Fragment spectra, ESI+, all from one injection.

{"spectrumId": "F1", "precursorMz": 95.0608, "precursorCharge": "1+", "m_z": [95.0608, 68.0498, 54.0344, 53.9981, 54.0372], "relInt": [1.00, 0.12, 0.11, 0.04, 0.03], "label": ["C5H7N2+ (precursor)", "C4H6N+ loss of HCN", "C3H4N+ loss of C2H3N", "", ""]}
-> The ion is C5H7N2+. Eluted at 14.0 min.

{"spectrumId": "F2", "precursorMz": 256.2997, "precursorCharge": "1+", "m_z": [256.2995, 71.0862, 57.0706, 144.1748, 228.8020, 112.0838], "relInt": [1.00, 0.24, 0.24, 0.21, 0.02, 0.02], "label": ["C17H38N+ (precursor)", "C5H11+", "C4H9+", "C9H22N+", "", ""]}
-> The ion is C17H38N+. Class: Organonitrogen compounds. Eluted at 14.0 min.

{"spectrumId": "F3", "precursorMz": 170.0963, "precursorCharge": "1+", "m_z": [170.0964, 92.0499, 93.0577, 153.0702], "relInt": [1.00, 0.14, 0.13, 0.01], "label": ["C12H12N+ (precursor)", "C6H6N+ loss of C6H6", "C6H7N+•", "C12H9+ loss of NH3"]}
-> The ion is C12H12N+. Class: Benzene and substituted derivatives. Eluted at 14.0 min.

{"spectrumId": "F4", "precursorMz": 128.1434, "precursorCharge": "1+", "m_z": [58.0658, 83.0861, 128.1435, 55.0549, 72.0814, 57.0704, 85.0648, 86.0965, 86.0900], "relInt": [1.00, 0.38, 0.35, 0.23, 0.21, 0.04, 0.03, 0.03, 0.02], "label": ["C3H8N+ loss of C5H10", "C6H11+ loss of C2H7N", "C8H18N+ (precursor)", "C4H7+ loss of C4H11N", "C4H10N+ loss of C4H8", "", "", "", ""]}
-> C8H18N+; most likely C8H17N as [M+H]+. No structure assigned. Class: Organonitrogen compounds. Eluted at 13.9 min.
Possible structures for C8H17N [M+H]+ (probability): N-ethylhex-2-en-1-amine, CCCC=CCNCC: 0.10; N,N,4-trimethylpent-3-en-1-amine, CC(C)=CCCN(C)C: 0.08; not listed: 0.82

{"spectrumId": "F5", "precursorMz": 199.1804, "precursorCharge": "1+", "m_z": [74.0970, 100.0760, 199.1803, 83.0858, 72.0448, 55.0549], "relInt": [1.00, 0.27, 0.26, 0.07, 0.06, 0.03], "label": ["C4H12N+", "C5H10NO+ loss of C6H13N", "C11H23N2O+ (precursor)", "C6H11+", "C3H6NO+", ""]}
-> C11H23N2O+; most likely C11H22N2O as [M+H]+. No structure assigned. Class: Organic carbonic acids and derivatives. Eluted at 13.9 min.
Possible structures for C11H22N2O [M+H]+ (probability): 3-cyclohexyl-1,1-diethylurea, CCN(CC)C(=O)NC1CCCCC1: 0.20; not listed: 0.80

{"spectrumId": "F6", "precursorMz": 110.0715, "precursorCharge": "1+", "m_z": [110.0715, 69.0453, 68.0501, 83.0608, 93.0447, 93.0703, 95.0733], "relInt": [1.00, 0.19, 0.14, 0.03, 0.03, 0.01, 0.01], "label": ["C5H8N3+ (precursor)", "C3H5N2+ loss of C2H3N", "C4H6N+ loss of CH2N2", "C4H7N2+ loss of HCN", "C5H5N2+ loss of NH3", "", ""]}
-> The ion is C5H8N3+. Eluted at 14.0 min.

{"spectrumId": "F7", "precursorMz": 210.1334, "precursorCharge": "1+", "m_z": [106.0866, 210.1321, 88.0761, 118.0867, 70.0656, 167.9939, 79.9052], "relInt": [1.00, 0.42, 0.30, 0.19, 0.12, 0.04, 0.03], "label": ["C4H12NO2+", "C8H20NO5+ (precursor)", "C4H10NO+", "C5H12NO2+ loss of C3H8O3", "C4H8N+", "", ""]}
-> The ion is C8H20NO5+. Class: Organonitrogen compounds. Eluted at 13.9 min.

{"spectrumId": "F8", "precursorMz": 158.1539, "precursorCharge": "1+", "m_z": [158.1539, 102.0917, 57.0705, 71.0862, 72.0813, 113.0599, 85.1016, 58.0653, 116.1068, 122.1325], "relInt": [1.00, 0.52, 0.25, 0.08, 0.07, 0.05, 0.04, 0.02, 0.01, 0.01], "label": ["C9H20NO+ (precursor)", "C5H12NO+ loss of C4H8", "C4H9+", "C5H11+ loss of C4H9NO", "C4H10N+ loss of C5H10O", "", "C6H13+ loss of C3H7NO", "", "", ""]}
-> C9H20NO+; most likely C9H19NO as [M+H]+. No structure assigned. Eluted at 14.0 min.

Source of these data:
Sample origin: Synechococcus elongatus
Acquired on: Q Exactive HF
Preparation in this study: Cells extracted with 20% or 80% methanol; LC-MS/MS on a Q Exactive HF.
Extract: 80% methanol
Genotype: cutA deletion
Strain: PCC 7942
Dataset: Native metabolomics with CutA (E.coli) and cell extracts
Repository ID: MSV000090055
